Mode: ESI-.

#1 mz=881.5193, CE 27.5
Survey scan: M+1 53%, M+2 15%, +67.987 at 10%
78.959: 11.3 O3P-
91.973: 8.0
92.043: 6.1
98.033: 4.9
112.987: 5.5
152.997: 25.2 C3H6O5P-
223.003: 19.1
241.012: 74.2 C6H10O8P-
255.233: 100.0 C16H31O2-
255.258: 9.5
283.243: 29.2 C21H31-
327.233: 57.9
391.224: 30.6
452.685: 5.4
459.862: 6.1
488.096: 6.1
506.361: 5.8
553.279: 24.2 C25H46O11P-
881.519: 68.3 C47H78O13P- (precursor)
Result: phosphatidylinositol; PI 16:0_22:6; C47H79O13P; [M-H]-. Eluted at 7.5 min.

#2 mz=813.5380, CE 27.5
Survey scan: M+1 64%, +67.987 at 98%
57.945: 5.3
91.977: 18.8
112.987: 100.0
143.942: 5.0
302.973: 5.5
303.235: 6.2 C20H31O2-
398.788: 6.1
422.190: 6.4
463.327: 6.0
Result: The ion is C41H79N2NaO10P-. This ion alone may not settle the call. Confidence 0.96. Eluted at 7.2 min.

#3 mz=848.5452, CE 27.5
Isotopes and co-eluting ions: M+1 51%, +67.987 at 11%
68.039: 4.4
91.972: 4.7
91.977: 16.6
94.940: 4.6
167.816: 4.7
168.045: 11.6
213.115: 5.2 C11H17O4-
224.071: 5.9
229.198: 7.1 C17H25-
253.218: 100.0 C16H29O2-
283.243: 38.8 C21H31-
303.232: 6.2 C20H31O2-
327.233: 87.7
360.947: 5.5
446.070: 4.8
478.296: 16.2
562.619: 5.9
755.265: 5.6
Result: Ion C47H79NO10P-, likely [M+HCOO]- of C46H78NO8P; structure open. Likely class: Glycerophospholipids. Confidence 0.95. Eluted at 7.3 min.

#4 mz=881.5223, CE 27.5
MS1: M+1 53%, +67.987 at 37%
61.986: 7.4
66.025: 6.6
91.974: 34.0
112.987: 100.0 C4HO4-
152.997: 11.2 C3H6O5P-
241.013: 26.0 C6H10O8P-
279.234: 18.8 C18H31O2-
290.082: 9.1
303.233: 33.3 C20H31O2-
415.225: 13.1 C21H36O6P-
581.834: 8.9
612.200: 9.4
881.518: 21.3 C47H78O13P- (precursor)
Result: Fragments are those of a phosphatidylinositol. Mass fits PI 18:2_20:4, C47H79O13P, as [M-H]-. Eluted at 7.2 min.

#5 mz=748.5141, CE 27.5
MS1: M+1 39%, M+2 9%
91.977: 41.4
199.171: 54.4 C12H23O2-
201.218: 10.1
225.187: 20.2 C14H25O2-
227.203: 58.0 C14H27O2-
253.218: 100.0 C16H29O2-
255.236: 14.7
281.249: 63.3 C18H33O2-
361.034: 10.1
688.709: 11.8
Result: Ion C39H75NO10P-, likely [M+HCOO]- of C38H74NO8P; structure open. Confidence 0.95. Eluted at 7.5 min.

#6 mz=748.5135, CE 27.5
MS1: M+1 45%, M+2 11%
78.959: 1.1
91.977: 2.1
168.044: 7.3 C4H11NO4P-
199.171: 95.0 C12H23O2-
224.070: 3.7
225.187: 1.3
227.202: 42.7 C14H27O2-
253.218: 73.2 C16H29O2-
281.249: 100.0 C18H33O2-
406.236: 1.3
424.247: 2.6
434.269: 1.2
452.277: 1.7
506.324: 3.0
688.490: 15.2 C37H71NO8P- (C2H4O2 lost)
Result: Fragments are those of a phosphatidylcholine. Mass fits PC 30:1, C38H74NO8P, as [M+HCOO]-. Sum composition; the individual chains are not resolved. Eluted at 7.2 min.

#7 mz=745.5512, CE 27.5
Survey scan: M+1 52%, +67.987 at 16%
59.921: 4.3
78.960: 8.1 O3P-
91.978: 12.8
110.857: 4.4
168.044: 36.8 C4H11NO4P-
253.218: 5.2 C16H29O2-
255.234: 5.6 C16H31O2-
279.233: 11.7 C18H31O2-
281.249: 8.2 C18H33O2-
386.465: 4.7
453.352: 4.8
630.337: 6.3
685.529: 100.0 C38H74N2O6P- (C2H4O2 lost)
691.945: 6.0
Result: Fragments are those of a sphingomyelin. Mass fits SM 34:2;O2, C39H77N2O6P, as [M+HCOO]-. Eluted at 7.6 min.

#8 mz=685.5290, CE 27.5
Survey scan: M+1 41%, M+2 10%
54.945: 2.0
73.963: 1.8
78.959: 42.0 O3P-
91.977: 10.1
103.905: 2.1
168.044: 100.0 C4H11NO4P-
685.529: 94.6 C38H74N2O6P- (precursor)
Result: Lipid SM 33:2;O2 (C38H75N2O6P, [M-H]-); chains and positions are not fixed. Confidence 0.94. Eluted at 7.2 min.

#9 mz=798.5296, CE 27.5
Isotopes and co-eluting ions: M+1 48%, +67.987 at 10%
78.959: 1.4
91.974: 2.6
168.044: 3.7
205.196: 1.3
224.070: 2.9
227.202: 47.6 C14H27O2-
259.243: 6.7 C19H31-
279.233: 1.3
303.233: 100.0 C20H31O2-
434.270: 1.2
452.279: 7.7 C21H43NO7P-
738.505: 5.5 C41H73NO8P- (C2H4O2 lost)
Result: PC 14:0_20:4, C42H76NO8P, [M+HCOO]-; phosphatidylcholine by its class-specific fragments. Eluted at 7.3 min.

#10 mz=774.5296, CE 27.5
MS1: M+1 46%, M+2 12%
91.977: 1.5
168.045: 2.8
224.070: 2.0
227.202: 36.0 C14H27O2-
253.217: 7.3 C16H29O2-
279.233: 100.0 C18H31O2-
452.279: 4.0 C21H43NO7P-
714.510: 4.9 C39H73NO8P- (C2H4O2 lost)
Result: Lipid: PC 14:0_18:2 (C40H76NO8P, [M+HCOO]-). Eluted at 7.5 min.

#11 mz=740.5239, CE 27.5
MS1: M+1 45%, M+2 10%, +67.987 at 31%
91.975: 3.1
168.044: 3.0
224.070: 2.4
253.218: 46.8 C16H29O2-
279.233: 100.0 C18H31O2-
305.250: 1.7
478.295: 2.2
740.528: 2.0 C41H75NO8P- (precursor)
Result: Ion C41H75NO8P-, likely [M-H]- of C41H76NO8P; structure open. Confidence 1.00. Eluted at 7.7 min.

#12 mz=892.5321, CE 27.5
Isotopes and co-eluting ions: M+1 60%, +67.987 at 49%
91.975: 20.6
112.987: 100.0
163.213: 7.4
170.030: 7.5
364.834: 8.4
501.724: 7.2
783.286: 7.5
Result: The ion is C46H80NNaO12P-. This ion alone may not settle the call. Confidence 0.98. Eluted at 7.4 min.

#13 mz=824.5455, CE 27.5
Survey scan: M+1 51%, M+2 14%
59.014: 1.0
78.959: 1.3
91.977: 2.7
168.044: 4.7 C4H11NO4P-
205.197: 2.3
224.070: 3.4
253.218: 49.2 C16H29O2-
259.243: 9.1 C19H31-
277.217: 3.6
279.233: 3.4
303.233: 100.0 C20H31O2-
460.284: 1.2
478.293: 6.1 C23H45NO7P-
764.526: 3.6
Result: Lipid: PC 16:1_20:4 (C44H78NO8P, [M+HCOO]-). Eluted at 7.4 min.

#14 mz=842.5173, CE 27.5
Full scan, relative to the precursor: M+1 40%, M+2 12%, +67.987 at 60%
59.014: 8.3 C2H3O2-
91.971: 5.4
91.978: 9.8
98.883: 3.1
107.845: 2.5
112.987: 100.0
200.808: 2.9
255.234: 9.4 C16H31O2-
319.228: 12.6
480.307: 3.4
736.035: 3.4
Result: The ion is C42H78NNaO12P-. This ion alone may not settle the call. Confidence 0.95. Eluted at 7.4 min.

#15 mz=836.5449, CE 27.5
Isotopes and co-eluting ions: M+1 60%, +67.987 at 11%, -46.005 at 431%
64.896: 23.7
76.077: 24.1 C3H10NO-
91.971: 45.6
91.977: 86.8
97.032: 25.6
241.218: 61.3 C15H29O2-
246.087: 25.4
283.244: 55.3 C21H31-
327.233: 100.0
403.734: 27.4
515.234: 30.7
533.627: 26.6
Result: The ion is C46H79NO10P-. Likely class: Glycerophospholipids. Confidence 0.98. Eluted at 7.7 min.

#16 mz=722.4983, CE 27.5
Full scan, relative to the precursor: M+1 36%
53.987: 3.6
78.959: 4.5 O3P-
83.911: 3.6
91.972: 7.6
91.977: 11.6
168.045: 16.4
171.140: 13.5 C10H19O2-
199.171: 100.0 C12H23O2-
227.202: 42.3 C14H27O2-
255.233: 39.3 C16H31O2-
311.293: 4.6
565.297: 4.9
662.532: 15.5
Result: Ion C37H73NO10P-, likely [M+HCOO]- of C36H72NO8P; structure open. Likely class: Glycerophospholipids. Confidence 0.94. Eluted at 7.4 min.

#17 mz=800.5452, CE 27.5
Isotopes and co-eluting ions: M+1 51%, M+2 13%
91.974: 1.8
168.044: 2.4
224.070: 2.2
253.218: 46.1 C16H29O2-
279.233: 100.0 C18H31O2-
460.284: 1.0
478.293: 4.1 C23H45NO7P-
504.310: 1.1
740.522: 4.4 C41H75NO8P- (C2H4O2 lost)
Result: PC 16:1_18:2, C42H78NO8P, [M+HCOO]-; phosphatidylcholine by its class-specific fragments. Eluted at 7.7 min.

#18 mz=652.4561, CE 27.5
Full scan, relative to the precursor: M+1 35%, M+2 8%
86.104: 2.0
91.974: 10.9
104.140: 2.0
135.943: 2.1
224.070: 9.3 C7H15NO5P-
284.972: 2.5
367.358: 100.0 C24H47O2-
592.435: 26.9 C31H63NO7P- (C2H4O2 lost)
645.283: 2.5
Result: Level 3: LPC 24:0 | C32H66NO7P | [M+HCOO]-. Eluted at 7.4 min.

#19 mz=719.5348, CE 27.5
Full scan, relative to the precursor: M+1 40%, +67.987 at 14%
60.995: 4.9
78.960: 11.3 O3P-
85.924: 5.7
91.976: 26.0
168.044: 39.4 C4H11NO4P-
215.976: 6.0
227.202: 10.6 C14H27O2-
262.192: 9.1
281.249: 14.7 C18H33O2-
659.513: 100.0 C36H72N2O6P- (C2H4O2 lost)
Result: Level 3: SM 32:1;O2 | C37H75N2O6P | [M+HCOO]-. Eluted at 7.2 min.

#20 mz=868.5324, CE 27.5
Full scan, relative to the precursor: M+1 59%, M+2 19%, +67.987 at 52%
61.988: 5.2
74.027: 3.9
74.078: 3.3
82.038: 3.8
89.025: 5.3 C3H5O3-
91.978: 15.0
112.987: 100.0
134.171: 3.7
151.075: 4.7
319.229: 5.2
397.118: 4.2
443.885: 4.7
504.719: 4.0
707.338: 5.4
719.063: 5.2
Result: The ion is C44H80NNaO12P-. This ion alone may not settle the call. Confidence 0.98. Eluted at 7.7 min.

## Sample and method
Source: Mus musculus
Mass spectrometer: Thermo Q Exactive Orbitrap
Sample: treatment: vehicle; medium: linoleic acid-enriched diet; material: blood plasma; diet: LA; chromatography: Reversed phase; Thermo Acclaim C30 (150 x 2.1mm,3um); sample source: Plasma
Study: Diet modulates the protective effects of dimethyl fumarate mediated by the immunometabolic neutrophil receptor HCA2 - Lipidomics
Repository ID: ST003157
